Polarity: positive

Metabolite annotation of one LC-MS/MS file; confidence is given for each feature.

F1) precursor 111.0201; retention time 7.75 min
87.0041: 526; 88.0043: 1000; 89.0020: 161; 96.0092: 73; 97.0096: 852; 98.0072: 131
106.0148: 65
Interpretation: Not annotated.

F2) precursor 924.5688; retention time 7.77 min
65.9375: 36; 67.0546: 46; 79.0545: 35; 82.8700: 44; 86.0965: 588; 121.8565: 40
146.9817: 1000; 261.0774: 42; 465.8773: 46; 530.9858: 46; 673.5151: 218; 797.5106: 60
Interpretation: Unknown.

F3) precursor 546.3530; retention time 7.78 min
86.0965: 174 = C5H12N+; 104.1070: 1000 = C5H14NO+; 146.9820: 145 = C2H5NaO4P+; 341.3062: 68 = C21H41O3+; 342.9138: 32; 487.2806: 372 = C23H45NaO7P+
Interpretation: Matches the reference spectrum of LPC 18:0: C26H54NO7P, ion [M+Na]+.

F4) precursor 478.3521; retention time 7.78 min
67.0546: 446 = C5H7+; 79.0543: 325 = C6H7+; 81.0700: 450 = C6H9+; 89.0598: 1000; 91.0541: 336 = C7H7+; 93.0698: 614 = C7H9+
95.0858: 352 = C7H11+; 105.0701: 318 = C8H9+; 107.0856: 324 = C8H11+; 109.1011: 237 = C8H13+; 117.0699: 309 = C9H9+; 119.0854: 414 = C9H11+
121.1013: 321 = C9H13+; 129.0700: 203 = C10H9+; 131.0851: 438 = C10H11+; 133.0861: 594; 133.1012: 501 = C10H13+; 143.0852: 335 = C11H11+
145.1014: 441 = C11H13+; 147.1168: 203 = C11H15+; 157.1012: 390 = C12H13+; 159.1171: 261 = C12H15+; 171.1169: 292 = C13H15+; 185.1324: 283 = C14H17+
199.1477: 199 = C15H19+; 227.1795: 241 = C17H23+; 293.2260: 268; 355.2637: 425
Interpretation: Likely formula C28H44O5 ([M+NH4]+, ion C28H48NO5+). (p = 0.89).
Candidates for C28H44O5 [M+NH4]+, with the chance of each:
  CCC=CCC=CCC=CCC=CCC=CCC=CCCC(=O)OCCOCCOCCO (in silico) (0.21)
  other (0.79)

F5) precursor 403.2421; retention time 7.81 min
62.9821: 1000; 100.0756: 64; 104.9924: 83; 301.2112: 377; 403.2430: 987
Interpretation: Unassigned.

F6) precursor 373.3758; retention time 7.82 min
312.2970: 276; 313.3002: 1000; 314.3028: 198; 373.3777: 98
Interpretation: No confident match or formula.

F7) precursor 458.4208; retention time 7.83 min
57.0702: 49 = C4H9+; 81.0701: 36; 95.0854: 35; 98.0965: 265 = C6H12N+; 114.0918: 53 = C6H12NO+; 116.1068: 33
156.1383: 318 = C9H18NO+; 174.1488: 1000 = C9H20NO2+; 325.3091: 302 = C21H41O2+; 414.7929: 33; 458.4203: 682 = C27H56NO4+ (precursor)
Interpretation: The ion is C27H56NO4+. Likely class: Fatty Acyls. (p = 0.99)

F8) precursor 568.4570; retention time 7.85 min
57.0705: 32; 62.0604: 57 = C2H8NO+; 81.0700: 181 = C6H9+; 84.0809: 76 = C5H10N+; 95.0856: 46 = C7H11+; 102.0913: 385 = C5H12NO+
123.1168: 444 = C9H15+; 311.2939: 541 = C20H39O2+; 312.2977: 64; 368.3525: 1000 = C23H46NO2+; 369.3558: 127; 394.3687: 54 = C25H48NO2+
568.4576: 376 = C33H62NO6+ (precursor)
Interpretation: The ion is C33H62NO6+. Likely class: Fatty Acyls. (p = 0.99)
